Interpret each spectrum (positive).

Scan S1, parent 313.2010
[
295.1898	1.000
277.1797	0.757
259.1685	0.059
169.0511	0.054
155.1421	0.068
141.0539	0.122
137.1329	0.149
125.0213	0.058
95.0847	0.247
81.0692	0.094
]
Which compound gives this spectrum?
C17H29O5+; most likely C17H28O5 as [M+H]+. No structure assigned. Likely class: Fatty Acyls. (p = 0.96). RT = 324 s.
Chance of each structure for C17H28O5 [M+H]+: 18% CCCCCCCC(O)CC(O)Cc1cc(O)c(C)c(=O)o1; 82% other
Assigned peaks: 295.1898: C17H27O4+ (H2O lost); 277.1797: C17H25O3+ (2 H2O lost); 259.1685: C17H23O2+ (3 H2O lost); 155.1421: C10H19O+; 141.0539: C7H9O3+; 137.1329: C10H17+; 95.0847: C7H11+; 81.0692: C6H9+

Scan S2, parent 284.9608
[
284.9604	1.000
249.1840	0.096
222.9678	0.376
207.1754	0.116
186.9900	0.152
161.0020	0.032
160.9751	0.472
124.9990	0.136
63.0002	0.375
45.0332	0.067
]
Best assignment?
[M+H]+ of Tris(2-chloroethyl) phosphate (C6H12Cl3O4P); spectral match. O=P(OCCCl)(OCCCl)OCCCl. Class: Organic acids and derivatives > Organic phosphoric acids and derivatives. RT = 318 s

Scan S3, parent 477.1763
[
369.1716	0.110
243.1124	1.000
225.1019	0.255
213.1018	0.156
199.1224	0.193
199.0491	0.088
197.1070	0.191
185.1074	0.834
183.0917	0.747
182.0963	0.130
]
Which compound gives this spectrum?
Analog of Tryptoquivaline Q (CC1(C)NC2N(C1=O)c1ccccc1C2(O)CC(C(=O)O)n1cnc2ccccc2c1=O); mass difference +42.0106, +C2H2O. Formula C25H24N4O6, [M+H]+. The link is tentative. RT = 309 s.
Assigned peaks: 243.1124: C14H15N2O2+; 225.1019: C14H13N2O+; 213.1018: C13H13N2O+; 199.1224: C13H15N2+; 197.1070: C13H13N2+; 185.1074: C12H13N2+; 183.0917: C12H11N2+; 182.0963: C13H12N+

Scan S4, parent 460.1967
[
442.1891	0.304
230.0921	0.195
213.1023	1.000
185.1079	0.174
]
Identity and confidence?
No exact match. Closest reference: Fumiquinazoline a, CC1NC2N(C1=O)c1ccccc1C2(O)CC1C(=O)NC(C)c2nc3ccccc3c(=O)n21 ([M+H]+ 446.1823), shifted by +14.0157 (+CH2). Formula C25H25N5O4, [M+H]+. Suggests one more CH2 (methylated form or homolog). The scaffold is a hypothesis. RT = 281 s.
Assigned peaks: 442.1891: C25H24N5O3+ (H2O lost); 230.0921: C12H12N3O2+; 213.1023: C13H13N2O+; 185.1079: C12H13N2+

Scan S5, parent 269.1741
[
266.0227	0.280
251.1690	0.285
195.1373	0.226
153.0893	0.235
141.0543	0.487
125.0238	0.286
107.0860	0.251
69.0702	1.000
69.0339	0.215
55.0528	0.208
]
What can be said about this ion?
C15H25O4+; most likely C15H24O4 as [M+H]+. No structure assigned. (p = 0.97). RT = 342 s.
Chance of each structure for C15H24O4 [M+H]+: 14% CCCCCCCC(O)Cc1cc(O)c(C)c(=O)o1 (in silico); 4% 4-hydroxy-6-(7-hydroxy-7-methyloctyl)-3-methylpyran-2-one, Cc1c(O)cc(CCCCCCC(C)(C)O)oc1=O; 3% CCC(C)C(O)C(C)CCc1cc(O)c(C)c(=O)o1 (in silico); 3% CCC(C)CC(C)C(O)Cc1cc(O)c(C)c(=O)o1 (in silico); 76% other
Assigned peaks: 195.1373: C12H19O2+ (C3H6O2 lost); 141.0543: C7H9O3+; 125.0238: C6H5O3+; 107.0860: C8H11+; 69.0702: C5H9+; 69.0339: C4H5O+

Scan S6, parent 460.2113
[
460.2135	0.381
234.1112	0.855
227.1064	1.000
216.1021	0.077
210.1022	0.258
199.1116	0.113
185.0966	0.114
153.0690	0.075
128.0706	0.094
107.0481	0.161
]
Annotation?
Ion formula C28H30NO5+; adduct and structure open. (p = 0.96). RT = 349 s.
Assigned peaks: 460.2135: C28H30NO5+ (precursor); 234.1112: C13H16NO3+; 227.1064: C15H15O2+; 216.1021: C13H14NO2+; 210.1022: C15H14O+•; 199.1116: C14H15O+; 185.0966: C13H13O+; 153.0690: C12H9+; 128.0706: C6H10NO2+; 107.0481: C7H7O+

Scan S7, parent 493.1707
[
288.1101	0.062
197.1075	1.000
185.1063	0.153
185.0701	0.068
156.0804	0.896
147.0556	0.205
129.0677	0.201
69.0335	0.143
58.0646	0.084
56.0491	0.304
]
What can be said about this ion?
C25H25N4O7+; most likely C25H24N4O7 as [M+H]+. No structure assigned. (p = 0.90). RT = 308 s.
Assigned peaks: 197.1075: C13H13N2+; 185.1063: C12H13N2+; 185.0701: C11H9N2O+; 156.0804: C11H10N+; 147.0556: C8H7N2O+; 69.0335: C4H5O+; 58.0646: C3H8N+; 56.0491: C3H6N+

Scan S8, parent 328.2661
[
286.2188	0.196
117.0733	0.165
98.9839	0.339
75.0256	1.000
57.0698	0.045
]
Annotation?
No confident match or formula. RT = 414 s

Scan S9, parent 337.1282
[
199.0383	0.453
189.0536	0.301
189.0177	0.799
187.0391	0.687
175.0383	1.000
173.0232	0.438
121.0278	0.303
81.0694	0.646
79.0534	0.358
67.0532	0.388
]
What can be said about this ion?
C17H21O7+; most likely C17H20O7 as [M+H]+. No structure assigned. (p = 0.93). RT = 234 s.
Assigned peaks: 189.0536: C11H9O3+; 187.0391: C11H7O3+; 175.0383: C10H7O3+; 121.0278: C7H5O2+; 81.0694: C6H9+; 79.0534: C6H7+; 67.0532: C5H7+

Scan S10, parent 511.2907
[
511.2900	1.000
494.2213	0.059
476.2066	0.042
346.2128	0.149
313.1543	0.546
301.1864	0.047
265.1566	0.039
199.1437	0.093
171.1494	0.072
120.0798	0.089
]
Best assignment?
C28H39N4O5+; most likely C28H38N4O5 as [M+H]+. No structure assigned. Likely class: Polypeptides. (p = 0.95). RT = 302 s.
Chance of each structure for C28H38N4O5 [M+H]+: 20% CC(C)C(N)C(=O)NC(C(=O)NC(Cc1ccccc1)C(=O)NC(Cc1ccccc1)C(=O)O)C(C)C (in silico); 3% Bilaid A, CC(C)C(NC(=O)C(N)Cc1ccccc1)C(=O)NC(C(=O)NC(Cc1ccccc1)C(=O)O)C(C)C; 77% other
Assigned peaks: 511.2900: C28H39N4O5+ (precursor); 346.2128: C19H28N3O3+; 313.1543: C18H21N2O3+; 301.1864: C13H25N4O4+; 199.1437: C10H19N2O2+; 171.1494: C9H19N2O+; 120.0798: C8H10N+

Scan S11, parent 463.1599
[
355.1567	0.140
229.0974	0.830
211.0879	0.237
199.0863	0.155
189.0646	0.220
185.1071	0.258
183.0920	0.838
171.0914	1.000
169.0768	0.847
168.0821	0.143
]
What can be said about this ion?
C24H23N4O6+; most likely C24H22N4O6 as [M+H]+. No structure assigned. (p = 0.96). RT = 281 s.
Assigned peaks: 355.1567: C22H19N4O+; 229.0974: C13H13N2O2+; 199.0863: C12H11N2O+; 189.0646: C10H9N2O2+; 185.1071: C12H13N2+; 183.0920: C12H11N2+; 171.0914: C11H11N2+; 169.0768: C11H9N2+

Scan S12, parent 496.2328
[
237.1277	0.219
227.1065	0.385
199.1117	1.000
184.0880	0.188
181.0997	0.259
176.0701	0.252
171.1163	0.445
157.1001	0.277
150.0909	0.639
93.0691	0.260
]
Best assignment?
Ion formula C28H34NO7+; adduct and structure open. (p = 0.91). RT = 324 s.
Assigned peaks: 237.1277: C17H17O+; 227.1065: C15H15O2+; 199.1117: C14H15O+; 184.0880: C13H12O+•; 181.0997: C14H13+; 176.0701: C10H10NO2+; 171.1163: C13H15+; 157.1001: C12H13+; 150.0909: C9H12NO+; 93.0691: C7H9+

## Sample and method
Source: Penicillium atrosanguineum
Acquired on: 6545 Q-TOF LC/MS
Preparation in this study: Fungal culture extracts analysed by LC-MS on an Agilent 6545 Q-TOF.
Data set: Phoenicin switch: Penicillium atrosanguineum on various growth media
